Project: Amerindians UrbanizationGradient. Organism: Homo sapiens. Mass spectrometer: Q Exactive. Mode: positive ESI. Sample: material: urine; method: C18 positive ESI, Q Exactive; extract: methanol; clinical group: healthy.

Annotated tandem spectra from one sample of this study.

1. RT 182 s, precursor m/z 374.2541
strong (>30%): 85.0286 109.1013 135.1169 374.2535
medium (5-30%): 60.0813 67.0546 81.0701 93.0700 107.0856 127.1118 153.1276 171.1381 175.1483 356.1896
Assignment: Level 3: CAR 12:1;O2 | C19H35NO6 | [M+H]+.
Peaks:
60.0813: C3H10N+
67.0546: C5H7+
81.0701: C6H9+
85.0286: C4H5O2+
93.0700: C7H9+
107.0856: C8H11+
109.1013: C8H13+
127.1118: C8H15O+
135.1169: C10H15+
153.1276: C10H17O+
171.1381: C10H19O2+
175.1483: C13H19+
374.2535: precursor

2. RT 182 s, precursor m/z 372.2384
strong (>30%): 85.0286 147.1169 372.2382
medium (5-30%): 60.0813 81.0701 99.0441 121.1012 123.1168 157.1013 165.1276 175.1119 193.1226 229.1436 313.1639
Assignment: Lipid: CAR 12:2;O2 (C19H33NO6, [M+H]+).
Peaks:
60.0813: C3H10N+
81.0701: C6H9+
85.0286: C4H5O2+
99.0441: C5H7O2+
121.1012: C9H13+
123.1168: C9H15+
147.1169: C11H15+
157.1013: C12H13+
165.1276: C11H17O+
175.1119: C12H15O+
193.1226: C12H17O2+
229.1436: C12H21O4+
313.1639: C16H25O6+ (loss of C3H9N)
372.2382: precursor

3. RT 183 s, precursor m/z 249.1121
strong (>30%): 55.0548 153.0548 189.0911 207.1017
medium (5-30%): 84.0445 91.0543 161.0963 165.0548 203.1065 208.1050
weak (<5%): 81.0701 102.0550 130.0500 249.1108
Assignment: The ion is C14H17O4+.
Peaks:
55.0548: C4H7+
81.0701: C6H9+
91.0543: C7H7+
153.0548: C8H9O3+ (loss of C6H8O)
161.0963: C11H13O+ (loss of C3H4O3)
165.0548: C9H9O3+ (loss of C5H8O)
189.0911: C12H13O2+ (loss of C2H4O2)
203.1065: C13H15O2+ (loss of CH2O2)
207.1017: C12H15O3+ (loss of C2H2O)
249.1108: precursor

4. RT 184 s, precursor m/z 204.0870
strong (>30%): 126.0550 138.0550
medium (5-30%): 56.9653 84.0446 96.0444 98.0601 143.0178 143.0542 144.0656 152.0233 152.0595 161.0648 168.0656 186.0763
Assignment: The ion is C8H14NO5+.
Chance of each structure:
N-acetylglucosamine, CC(=O)NC1C(O)OC(CO)C(O)C1O as [M+H-H2O]+, p=0.26
N-Acetyl-D-Mannosamine, CC(=O)NC(C=O)C(O)C(O)C(O)CO as [M+H-H2O]+, p=0.17
CC(=O)NC1C(O)C(O)OC(CO)C1O as [M+H-H2O]+, p=0.05
2-Acetamidoglucal, CC(=O)NC1=COC(CO)C(O)C1O as [M+H]+, p=0.03
not listed, p=0.49
Peaks:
84.0446: C4H6NO+
96.0444: C5H6NO+
98.0601: C5H8NO+
126.0550: C6H8NO2+ (loss of C2H6O3)
138.0550: C7H8NO2+ (loss of CH6O3)
144.0656: C6H10NO3+ (loss of C2H4O2)
168.0656: C8H10NO3+ (loss of 2 H2O)
186.0763: C8H12NO4+ (loss of H2O)

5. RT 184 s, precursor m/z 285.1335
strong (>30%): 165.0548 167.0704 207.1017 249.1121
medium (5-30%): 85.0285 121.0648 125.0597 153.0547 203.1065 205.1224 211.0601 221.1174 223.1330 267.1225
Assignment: Ion C14H21O6+, likely [M+H]+ of C14H20O6; structure open.
Chance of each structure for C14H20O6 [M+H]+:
Cc1c(CCCC(C)O)oc(CCC(=O)O)c1C(=O)O, p=0.21
not listed, p=0.79
Peaks:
85.0285: C4H5O2+
121.0648: C8H9O+
125.0597: C7H9O2+
153.0547: C8H9O3+
165.0548: C9H9O3+
167.0704: C9H11O3+
203.1065: C13H15O2+ (loss of CH6O4)
205.1224: C13H17O2+ (loss of CH4O4)
207.1017: C12H15O3+ (loss of C2H6O3)
211.0601: C10H11O5+ (loss of C4H10O)
221.1174: C13H17O3+ (loss of CH2O2 + H2O)
223.1330: C13H19O3+ (loss of CH2O3)
249.1121: C14H17O4+ (loss of 2 H2O)
267.1225: C14H19O5+ (loss of H2O)

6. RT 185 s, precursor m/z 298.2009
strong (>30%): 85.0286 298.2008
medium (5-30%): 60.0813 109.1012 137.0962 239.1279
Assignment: CAR 9:2, C16H27NO4, [M+H]+; acylcarnitine by its class-specific fragments.
Peaks:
60.0813: C3H10N+
85.0286: C4H5O2+
109.1012: C8H13+
137.0962: C9H13O+
239.1279: C13H19O4+ (loss of C3H9N)
298.2008: precursor

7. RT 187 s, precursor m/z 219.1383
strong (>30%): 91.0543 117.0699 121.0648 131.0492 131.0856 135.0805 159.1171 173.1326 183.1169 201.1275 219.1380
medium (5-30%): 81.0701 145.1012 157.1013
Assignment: The ion is C14H19O2+.
Peaks:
81.0701: C6H9+
91.0543: C7H7+
117.0699: C9H9+
121.0648: C8H9O+ (loss of C6H10O)
131.0492: C9H7O+ (loss of C5H12O)
131.0856: C10H11+ (loss of C4H8O2)
135.0805: C9H11O+ (loss of C5H8O)
145.1012: C11H13+ (loss of C3H6O2)
157.1013: C12H13+ (loss of C2H6O2)
159.1171: C12H15+ (loss of C2H4O2)
173.1326: C13H17+ (loss of CH2O2)
183.1169: C14H15+ (loss of 2 H2O)
201.1275: C14H17O+ (loss of H2O)
219.1380: precursor

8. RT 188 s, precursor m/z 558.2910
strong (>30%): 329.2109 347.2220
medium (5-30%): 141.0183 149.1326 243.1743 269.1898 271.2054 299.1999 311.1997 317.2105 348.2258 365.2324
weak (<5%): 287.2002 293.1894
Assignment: Ion C27H44NO11+, likely [M+NH4]+ of C27H40O11; structure open.
Chance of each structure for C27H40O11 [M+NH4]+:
CC12CCC(OC3OC(C(=O)O)C(O)C(O)C3O)CC1CCC1C2C(=O)CC2(C)C1CCC2(O)C(=O)CO, p=0.30
CC12CCC(O)CC1CCC1C2C(=O)CC2(C)C1CCC2(O)C(=O)COC1OC(C(=O)O)C(O)C(O)C1O, p=0.19
not listed, p=0.51
Peaks:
141.0183: C6H5O4+
149.1326: C11H17+
243.1743: C17H23O+
269.1898: C19H25O+
271.2054: C19H27O+
287.2002: C19H27O2+
293.1894: C21H25O+
299.1999: C20H27O2+
317.2105: C20H29O3+
329.2109: C21H29O3+
347.2220: C21H31O4+
365.2324: C21H33O5+

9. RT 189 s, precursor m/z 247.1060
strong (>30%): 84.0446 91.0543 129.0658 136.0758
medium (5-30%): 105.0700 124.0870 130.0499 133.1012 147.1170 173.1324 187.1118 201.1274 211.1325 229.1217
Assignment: Ion C13H15N2O3+, likely [M+H]+ of C13H14N2O3; structure open. Class: Carboxylic acids and derivatives.
Chance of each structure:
Antineoplaston A10, O=C1CCC(NC(=O)Cc2ccccc2)C(=O)N1 as [M+H]+, p=0.41
Phenylacetylglutamine, NC(=O)CCC(NC(=O)Cc1ccccc1)C(=O)O as [M+H-H2O]+, p=0.39
not listed, p=0.20
Peaks:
84.0446: C4H6NO+
91.0543: C7H7+
105.0700: C8H9+
129.0658: C5H9N2O2+
130.0499: C5H8NO3+
133.1012: C10H13+
136.0758: C8H10NO+
147.1170: C11H15+ (loss of C2N2O3)

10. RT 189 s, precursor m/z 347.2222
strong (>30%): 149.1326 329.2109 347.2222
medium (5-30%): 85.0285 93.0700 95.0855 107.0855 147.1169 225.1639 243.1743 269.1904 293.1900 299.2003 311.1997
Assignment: The ion is C21H31O4+. Class: Steroids and steroid derivatives.
Peaks:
85.0285: C4H5O2+
93.0700: C7H9+
95.0855: C7H11+
107.0855: C8H11+
147.1169: C11H15+
149.1326: C11H17+
225.1639: C17H21+
243.1743: C17H23O+
269.1904: C19H25O+ (loss of C2H6O3)
293.1900: C21H25O+ (loss of 3 H2O)
299.2003: C20H27O2+ (loss of CH4O2)
311.1997: C21H27O2+ (loss of 2 H2O)
329.2109: C21H29O3+ (loss of H2O)
347.2222: precursor

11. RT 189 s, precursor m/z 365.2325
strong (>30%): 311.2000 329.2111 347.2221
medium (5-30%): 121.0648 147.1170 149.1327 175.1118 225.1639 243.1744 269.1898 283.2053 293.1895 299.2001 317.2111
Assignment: The ion is C21H33O5+. Class: Steroids and steroid derivatives.
Peaks:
121.0648: C8H9O+
147.1170: C11H15+
149.1327: C11H17+
175.1118: C12H15O+
243.1744: C17H23O+
269.1898: C19H25O+ (loss of C2H8O4)
283.2053: C20H27O+ (loss of CH6O4)
293.1895: C21H25O+ (loss of H8O4)
299.2001: C20H27O2+ (loss of CH6O3)
311.2000: C21H27O2+ (loss of 3 H2O)
317.2111: C20H29O3+ (loss of CH4O2)
329.2111: C21H29O3+ (loss of 2 H2O)
347.2221: C21H31O4+ (loss of H2O)

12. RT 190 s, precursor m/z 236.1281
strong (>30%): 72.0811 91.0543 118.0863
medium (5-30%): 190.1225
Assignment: Level 2: C13H17NO3 | [M+H]+ | CC(C)C(NC(=O)Cc1ccccc1)C(=O)O.
Peaks:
72.0811: C4H10N+ valine immonium
91.0543: C7H7+ benzyl/tropylium
118.0863: C5H12NO2+
190.1225: C12H16NO+ (loss of CH2O2)

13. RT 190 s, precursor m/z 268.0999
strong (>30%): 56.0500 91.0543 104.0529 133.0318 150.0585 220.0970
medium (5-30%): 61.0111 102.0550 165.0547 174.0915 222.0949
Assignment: C13H17NO3S, [M+H]+, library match (level 2). SMILES CSCCC(NC(=O)Cc1ccccc1)C(=O)O.
Peaks:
56.0500: C3H6N+
61.0111: C2H5S+
91.0543: C7H7+ benzyl/tropylium
102.0550: C4H8NO2+
104.0529: C4H10NS+
133.0318: C5H9O2S+
150.0585: C5H12NO2S+
174.0915: C11H12NO+ (loss of C2H6O2S)
220.0970: C12H14NO3+ (loss of CH4S)
222.0949: C12H16NOS+ (loss of CH2O2)

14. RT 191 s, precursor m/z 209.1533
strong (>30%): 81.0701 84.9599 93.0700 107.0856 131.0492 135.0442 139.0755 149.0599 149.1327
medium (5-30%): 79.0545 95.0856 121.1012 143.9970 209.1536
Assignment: The ion is C13H21O2+.
Peaks:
79.0545: C6H7+
81.0701: C6H9+
93.0700: C7H9+
95.0856: C7H11+
107.0856: C8H11+
121.1012: C9H13+ (loss of C4H8O2)
139.0755: C8H11O2+ (loss of C5H10)
149.1327: C11H17+ (loss of C2H4O2)
209.1536: precursor

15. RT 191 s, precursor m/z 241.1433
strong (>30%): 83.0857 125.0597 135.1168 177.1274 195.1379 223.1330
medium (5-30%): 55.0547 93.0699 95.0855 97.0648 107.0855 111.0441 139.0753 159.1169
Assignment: Ion C13H21O4+, likely [M+H]+ of C13H20O4; structure open.
Peaks:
55.0547: C4H7+
83.0857: C6H11+
93.0699: C7H9+
95.0855: C7H11+
97.0648: C6H9O+
107.0855: C8H11+
111.0441: C6H7O2+
125.0597: C7H9O2+
135.1168: C10H15+
139.0753: C8H11O2+
159.1169: C12H15+ (loss of CH6O4)
177.1274: C12H17O+ (loss of CH2O2 + H2O)
195.1379: C12H19O2+ (loss of CH2O2)
223.1330: C13H19O3+ (loss of H2O)

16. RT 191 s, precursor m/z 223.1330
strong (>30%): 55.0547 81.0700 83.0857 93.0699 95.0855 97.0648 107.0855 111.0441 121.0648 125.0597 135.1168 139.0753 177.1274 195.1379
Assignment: The ion is C13H19O3+. Possibly an in-source product of 15.
Peaks:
55.0547: C4H7+
81.0700: C6H9+
83.0857: C6H11+
93.0699: C7H9+
95.0855: C7H11+
97.0648: C6H9O+
107.0855: C8H11+
111.0441: C6H7O2+
121.0648: C8H9O+
125.0597: C7H9O2+ (loss of C6H10O)
135.1168: C10H15+ (loss of C3H4O3)
139.0753: C8H11O2+ (loss of C5H8O)
177.1274: C12H17O+ (loss of CH2O2)
195.1379: C12H19O2+ (loss of CO)

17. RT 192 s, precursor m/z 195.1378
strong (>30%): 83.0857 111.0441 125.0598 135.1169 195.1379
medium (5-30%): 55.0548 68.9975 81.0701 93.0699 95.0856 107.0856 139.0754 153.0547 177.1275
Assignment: The ion is C12H19O2+.
Peaks:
55.0548: C4H7+
68.9975: C3HO2+
81.0701: C6H9+
83.0857: C6H11+
93.0699: C7H9+
95.0856: C7H11+
107.0856: C8H11+ (loss of C4H8O2)
111.0441: C6H7O2+ (loss of C6H12)
125.0598: C7H9O2+ (loss of C5H10)
135.1169: C10H15+ (loss of C2H4O2)
139.0754: C8H11O2+ (loss of C4H8)
177.1275: C12H17O+ (loss of H2O)
195.1379: precursor

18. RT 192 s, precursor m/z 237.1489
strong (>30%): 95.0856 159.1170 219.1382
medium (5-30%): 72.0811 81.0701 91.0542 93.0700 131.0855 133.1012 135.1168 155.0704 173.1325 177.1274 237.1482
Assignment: The ion is C14H21O3+.
Peaks:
81.0701: C6H9+
91.0542: C7H7+
93.0700: C7H9+
95.0856: C7H11+
131.0855: C10H11+
133.1012: C10H13+
135.1168: C10H15+
155.0704: C8H11O3+ (loss of C6H10)
159.1170: C12H15+ (loss of C2H6O3)
173.1325: C13H17+ (loss of CH2O2 + H2O)
177.1274: C12H17O+ (loss of C2H4O2)
219.1382: C14H19O2+ (loss of H2O)
237.1482: precursor

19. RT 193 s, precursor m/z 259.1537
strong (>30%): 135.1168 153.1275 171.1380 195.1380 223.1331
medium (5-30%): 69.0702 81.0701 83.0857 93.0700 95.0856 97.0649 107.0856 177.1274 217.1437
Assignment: Ion C13H23O5+, likely [M+H]+ of C13H22O5; structure open.
Chance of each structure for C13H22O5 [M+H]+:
3-oxotridecanedioic acid, O=C(O)CCCCCCCCCC(=O)CC(=O)O (in silico), p=0.09
2-oxotridecanedioic acid, O=C(O)CCCCCCCCCCC(=O)C(=O)O, p=0.05
not listed, p=0.86
Peaks:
69.0702: C5H9+
81.0701: C6H9+
83.0857: C6H11+
93.0700: C7H9+
95.0856: C7H11+
97.0649: C6H9O+
107.0856: C8H11+
135.1168: C10H15+
153.1275: C10H17O+
171.1380: C10H19O2+ (loss of C3H4O3)
177.1274: C12H17O+ (loss of CH6O4)
195.1380: C12H19O2+ (loss of CH2O2 + H2O)
217.1437: C11H21O4+ (loss of C2H2O)
223.1331: C13H19O3+ (loss of 2 H2O)

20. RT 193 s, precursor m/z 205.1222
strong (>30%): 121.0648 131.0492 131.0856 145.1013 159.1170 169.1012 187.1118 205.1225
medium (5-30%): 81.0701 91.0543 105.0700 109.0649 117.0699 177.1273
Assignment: The ion is C13H17O2+.
Peaks:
81.0701: C6H9+
91.0543: C7H7+
105.0700: C8H9+
109.0649: C7H9O+ (loss of C6H8O)
117.0699: C9H9+ (loss of C4H8O2)
121.0648: C8H9O+ (loss of C5H8O)
131.0492: C9H7O+ (loss of C4H10O)
131.0856: C10H11+ (loss of C3H6O2)
145.1013: C11H13+ (loss of C2H4O2)
159.1170: C12H15+ (loss of CH2O2)
169.1012: C13H13+ (loss of 2 H2O)
177.1273: C12H17O+ (loss of CO)
187.1118: C13H15O+ (loss of H2O)
205.1225: precursor

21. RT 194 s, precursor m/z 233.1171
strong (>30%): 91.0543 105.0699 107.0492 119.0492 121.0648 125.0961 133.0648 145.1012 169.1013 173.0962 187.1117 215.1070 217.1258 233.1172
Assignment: The ion is C14H17O3+.
Peaks:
91.0543: C7H7+
105.0699: C8H9+
107.0492: C7H7O+
119.0492: C8H7O+
121.0648: C8H9O+
125.0961: C8H13O+
133.0648: C9H9O+
145.1012: C11H13+ (loss of C3H4O3)
169.1013: C13H13+ (loss of CH2O2 + H2O)
173.0962: C12H13O+ (loss of C2H4O2)
187.1117: C13H15O+ (loss of CH2O2)
215.1070: C14H15O2+ (loss of H2O)
233.1172: precursor

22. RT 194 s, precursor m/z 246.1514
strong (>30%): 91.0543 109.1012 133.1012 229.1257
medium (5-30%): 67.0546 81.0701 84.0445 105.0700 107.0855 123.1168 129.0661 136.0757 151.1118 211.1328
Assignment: The ion is C12H24NO2S+.
Peaks:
67.0546: C5H7+
81.0701: C6H9+
84.0445: C4H6NO+
91.0543: C7H7+
105.0700: C8H9+
107.0855: C8H11+
109.1012: C8H13+
123.1168: C9H15+
133.1012: C10H13+
151.1118: C10H15O+ (loss of C2H9NOS)
229.1257: C12H21O2S+ (loss of NH3)

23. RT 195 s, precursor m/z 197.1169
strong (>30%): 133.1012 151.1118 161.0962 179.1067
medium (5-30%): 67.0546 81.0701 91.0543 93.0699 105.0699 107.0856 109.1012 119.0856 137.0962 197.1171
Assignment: Ion C11H17O3+, likely [M+H]+ of C11H16O3; structure open.
Peaks:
67.0546: C5H7+
81.0701: C6H9+
91.0543: C7H7+
93.0699: C7H9+
105.0699: C8H9+ (loss of C3H8O3)
107.0856: C8H11+ (loss of C3H6O3)
109.1012: C8H13+ (loss of C3H4O3)
119.0856: C9H11+ (loss of C2H6O3)
133.1012: C10H13+ (loss of CH2O2 + H2O)
137.0962: C9H13O+ (loss of C2H4O2)
151.1118: C10H15O+ (loss of CH2O2)
161.0962: C11H13O+ (loss of 2 H2O)
179.1067: C11H15O2+ (loss of H2O)
197.1171: precursor

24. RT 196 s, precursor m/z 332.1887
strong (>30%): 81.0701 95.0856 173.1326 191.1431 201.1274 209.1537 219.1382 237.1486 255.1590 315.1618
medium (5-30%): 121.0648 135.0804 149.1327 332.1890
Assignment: The ion is C16H30NO4S+.
Peaks:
81.0701: C6H9+
95.0856: C7H11+
121.0648: C8H9O+
135.0804: C9H11O+
149.1327: C11H17+
173.1326: C13H17+
191.1431: C13H19O+
201.1274: C14H17O+
209.1537: C13H21O2+
219.1382: C14H19O2+
237.1486: C14H21O3+ (loss of C2H9NOS)
255.1590: C14H23O4+ (loss of C2H7NS)
315.1618: C16H27O4S+ (loss of NH3)
332.1890: precursor

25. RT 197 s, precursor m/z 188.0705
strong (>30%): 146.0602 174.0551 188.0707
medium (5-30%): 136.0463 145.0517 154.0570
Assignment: The ion is C11H10NO2+.
Peaks:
145.0517: C9H7NO+•
146.0602: C9H8NO+ (loss of C2H2O)
174.0551: C10H8NO2+ (loss of CH2)
188.0707: precursor

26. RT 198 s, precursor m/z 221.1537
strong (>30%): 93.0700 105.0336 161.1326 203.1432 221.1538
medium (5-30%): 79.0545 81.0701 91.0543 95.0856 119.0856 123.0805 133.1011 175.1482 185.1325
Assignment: The ion is C14H21O2+.
Peaks:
79.0545: C6H7+
81.0701: C6H9+
91.0543: C7H7+
93.0700: C7H9+
95.0856: C7H11+
105.0336: C7H5O+
119.0856: C9H11+
123.0805: C8H11O+ (loss of C6H10O)
133.1011: C10H13+ (loss of C4H8O2)
161.1326: C12H17+ (loss of C2H4O2)
175.1482: C13H19+ (loss of CH2O2)
185.1325: C14H17+ (loss of 2 H2O)
203.1432: C14H19O+ (loss of H2O)
221.1538: precursor

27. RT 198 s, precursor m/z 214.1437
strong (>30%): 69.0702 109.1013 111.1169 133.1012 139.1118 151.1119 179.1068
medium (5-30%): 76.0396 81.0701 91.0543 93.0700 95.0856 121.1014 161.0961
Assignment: The ion is C11H20NO3+. Class: Carboxylic acids and derivatives.
Peaks:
69.0702: C5H9+
76.0396: C2H6NO2+
81.0701: C6H9+
91.0543: C7H7+
93.0700: C7H9+
95.0856: C7H11+
109.1013: C8H13+
111.1169: C8H15+
121.1014: C9H13+ (loss of C2H7NO3)
133.1012: C10H13+ (loss of CH7NO3)
139.1118: C9H15O+ (loss of C2H5NO2)
151.1119: C10H15O+ (loss of CH5NO2)
161.0961: C11H13O+ (loss of 2 H2O + NH3)
179.1068: C11H15O2+ (loss of H2O + NH3)

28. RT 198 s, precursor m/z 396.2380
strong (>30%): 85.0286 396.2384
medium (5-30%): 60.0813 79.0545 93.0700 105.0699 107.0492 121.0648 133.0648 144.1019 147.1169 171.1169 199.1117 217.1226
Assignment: Lipid: CAR 14:4;O2 (C21H33NO6, [M+H]+).
Peaks:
60.0813: C3H10N+
79.0545: C6H7+
85.0286: C4H5O2+
93.0700: C7H9+
105.0699: C8H9+
107.0492: C7H7O+
121.0648: C8H9O+
133.0648: C9H9O+
144.1019: C7H14NO2+
147.1169: C11H15+
171.1169: C13H15+
199.1117: C14H15O+
217.1226: C14H17O2+
396.2384: precursor

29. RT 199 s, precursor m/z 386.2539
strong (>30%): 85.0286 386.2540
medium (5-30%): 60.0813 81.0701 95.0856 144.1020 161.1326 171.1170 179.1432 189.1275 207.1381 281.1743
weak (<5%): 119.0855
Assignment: CAR 13:2;O2, C20H35NO6, [M+H]+; acylcarnitine by its class-specific fragments.
Peaks:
60.0813: C3H10N+
81.0701: C6H9+
85.0286: C4H5O2+
95.0856: C7H11+
119.0855: C9H11+
144.1020: C7H14NO2+
161.1326: C12H17+
171.1170: C13H15+
179.1432: C12H19O+
189.1275: C13H17O+
207.1381: C13H19O2+
281.1743: C16H25O4+
386.2540: precursor

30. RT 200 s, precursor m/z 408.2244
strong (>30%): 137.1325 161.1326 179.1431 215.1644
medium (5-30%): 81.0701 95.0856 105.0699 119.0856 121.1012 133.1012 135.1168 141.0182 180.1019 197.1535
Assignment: Ion C18H34NO9+, likely [M+NH4]+ of C18H30O9; structure open.
Peaks:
81.0701: C6H9+
95.0856: C7H11+
105.0699: C8H9+
119.0856: C9H11+
121.1012: C9H13+
133.1012: C10H13+
135.1168: C10H15+
137.1325: C10H17+
141.0182: C6H5O4+
161.1326: C12H17+
179.1431: C12H19O+
180.1019: C10H14NO2+
197.1535: C12H21O2+
215.1644: C12H23O3+

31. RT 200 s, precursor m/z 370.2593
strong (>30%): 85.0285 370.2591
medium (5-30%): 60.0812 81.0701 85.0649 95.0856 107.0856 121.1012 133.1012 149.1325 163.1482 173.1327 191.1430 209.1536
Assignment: Fragments are those of a acylcarnitine. Mass fits CAR 13:2;O, C20H35NO5, as [M+H]+.
Peaks:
60.0812: C3H10N+
81.0701: C6H9+
85.0285: C4H5O2+
85.0649: C5H9O+
95.0856: C7H11+
107.0856: C8H11+
121.1012: C9H13+
133.1012: C10H13+
149.1325: C11H17+
163.1482: C12H19+
173.1327: C13H17+
191.1430: C13H19O+
209.1536: C13H21O2+
370.2591: precursor

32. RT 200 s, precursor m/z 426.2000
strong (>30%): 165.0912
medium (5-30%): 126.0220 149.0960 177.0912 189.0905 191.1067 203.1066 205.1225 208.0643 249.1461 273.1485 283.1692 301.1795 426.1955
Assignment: No confident match or formula.

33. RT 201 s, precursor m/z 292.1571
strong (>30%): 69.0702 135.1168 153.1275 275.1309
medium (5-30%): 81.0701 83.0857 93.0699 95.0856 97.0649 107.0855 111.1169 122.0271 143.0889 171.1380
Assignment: Ion C13H26NO4S+, likely [M+H]+ of C13H25NO4S; structure open. Class: Carboxylic acids and derivatives.
Chance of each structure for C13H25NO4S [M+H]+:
CCCCCCCC(CC(=O)O)SCC(N)C(=O)O (in silico), p=0.17
not listed, p=0.83
Peaks:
69.0702: C5H9+
81.0701: C6H9+
83.0857: C6H11+
93.0699: C7H9+
95.0856: C7H11+
97.0649: C6H9O+
107.0855: C8H11+
111.1169: C8H15+
122.0271: C3H8NO2S+
135.1168: C10H15+
143.0889: C8H15S+
153.1275: C10H17O+
171.1380: C10H19O2+
275.1309: C13H23O4S+ (loss of NH3)
